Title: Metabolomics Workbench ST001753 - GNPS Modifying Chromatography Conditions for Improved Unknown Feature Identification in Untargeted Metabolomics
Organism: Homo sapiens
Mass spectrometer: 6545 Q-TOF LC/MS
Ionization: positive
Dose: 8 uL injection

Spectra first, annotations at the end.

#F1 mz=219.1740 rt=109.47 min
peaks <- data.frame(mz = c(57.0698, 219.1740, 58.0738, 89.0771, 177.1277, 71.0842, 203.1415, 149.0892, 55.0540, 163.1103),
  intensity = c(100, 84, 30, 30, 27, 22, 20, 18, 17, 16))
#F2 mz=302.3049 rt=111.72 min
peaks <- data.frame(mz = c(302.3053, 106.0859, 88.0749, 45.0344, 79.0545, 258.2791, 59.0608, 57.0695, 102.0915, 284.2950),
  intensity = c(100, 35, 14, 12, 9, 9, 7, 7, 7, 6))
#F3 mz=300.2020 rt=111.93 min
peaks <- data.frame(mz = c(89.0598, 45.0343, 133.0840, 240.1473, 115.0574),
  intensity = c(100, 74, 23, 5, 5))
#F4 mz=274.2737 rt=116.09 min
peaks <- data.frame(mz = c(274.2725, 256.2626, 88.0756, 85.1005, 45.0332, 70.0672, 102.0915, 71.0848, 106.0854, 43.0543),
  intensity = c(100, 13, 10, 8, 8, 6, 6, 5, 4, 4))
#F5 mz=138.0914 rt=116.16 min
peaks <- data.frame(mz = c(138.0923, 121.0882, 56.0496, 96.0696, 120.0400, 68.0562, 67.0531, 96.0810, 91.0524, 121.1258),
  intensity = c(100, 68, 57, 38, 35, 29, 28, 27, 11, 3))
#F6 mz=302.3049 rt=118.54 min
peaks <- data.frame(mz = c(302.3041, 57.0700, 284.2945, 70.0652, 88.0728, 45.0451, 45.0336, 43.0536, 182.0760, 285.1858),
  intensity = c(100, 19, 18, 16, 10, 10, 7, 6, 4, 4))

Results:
F1 (219.1740): The ion is C15H23O+.
Fragment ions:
  m/z 219.1740 C15H23O+ (precursor)
  m/z 203.1415 C14H19O+
  m/z 177.1277 C12H17O+
  m/z 57.0698 C4H9+
  m/z 55.0540 C4H7+
F2 (302.3049): The ion is C18H40NO2+. Class: Organonitrogen compounds. Estimated probability 0.99.
Chance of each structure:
  2,2'-(Tetradecylimino)diethanol, CCCCCCCCCCCCCCN(CCO)CCO as [M+H]+, p=26%
  stearic acid, CCCCCCCCCCCCCCCCCC(=O)O as [M+NH4]+, p=9%
  other, p=65%
Fragment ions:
  m/z 302.3053 C18H40NO2+ (precursor)
  m/z 284.2950 C18H38NO+
  m/z 258.2791 C16H36NO+
  m/z 106.0859 C4H12NO2+
  m/z 102.0915 C5H12NO+
  m/z 88.0749 C4H10NO+
  m/z 79.0545 C6H7+
  m/z 57.0695 C4H9+
  m/z 45.0344 C2H5O+
F3 (300.2020): C12H26O7, seen as [M+NH4]+; assigned to Hexaethylene glycol, OCCOCCOCCOCCOCCOCCO. Estimated probability 0.91.
Chance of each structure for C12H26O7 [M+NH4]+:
  Hexaethylene glycol, OCCOCCOCCOCCOCCOCCO, p=91%
  other, p=9%
Fragment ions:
  m/z 89.0598 C4H9O2+ (piece *CCOCCO)
  m/z 45.0343 C2H5O+
F4 (274.2737): Formula C16H35NO2, ion [M+H]+. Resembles Lauryldiethanolamine (CCCCCCCCCCCCN(CCO)CCO) but not peak for peak; possibly an isomer. Chain isomers are possible.
Fragment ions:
  m/z 274.2725 C16H36NO2+ (precursor)
  m/z 256.2626 C16H34NO+
  m/z 106.0854 C4H12NO2+
  m/z 102.0915 C5H12NO+
  m/z 88.0756 C4H10NO+
  m/z 85.1005 C6H13+
  m/z 71.0848 C5H11+
F5 (138.0914): Ion C8H12NO+, likely [M+H]+ of C8H11NO; structure open. Estimated probability 0.90.
Chance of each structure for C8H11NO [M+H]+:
  1,3-bis(ethenyl)pyrrolidin-2-one, C=CC1CCN(C=C)C1=O, p=7%
  4-(prop-2-ynylamino)pent-3-en-2-one, C#CCNC(C)=CC(C)=O, p=6%
  C=CN1CC=CCCC1=O (in silico), p=5%
  other, p=82%
Fragment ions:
  m/z 138.0923 C8H12NO+ (precursor)
  m/z 121.0882 C8H11N+•
  m/z 96.0810 C6H10N+
  m/z 67.0531 C5H7+
  m/z 56.0496 C3H6N+
F6 (302.3049): The ion is C18H40NO2+.
Chance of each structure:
  2,2'-(Tetradecylimino)diethanol, CCCCCCCCCCCCCCN(CCO)CCO as [M+H]+, p=8%
  stearic acid, CCCCCCCCCCCCCCCCCC(=O)O as [M+NH4]+, p=8%
  other, p=84%
Fragment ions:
  m/z 302.3041 C18H40NO2+ (precursor)
  m/z 284.2945 C18H38NO+
  m/z 70.0652 C4H8N+
  m/z 57.0700 C4H9+
  m/z 45.0336 C2H5O+
  m/z 43.0536 C3H7+
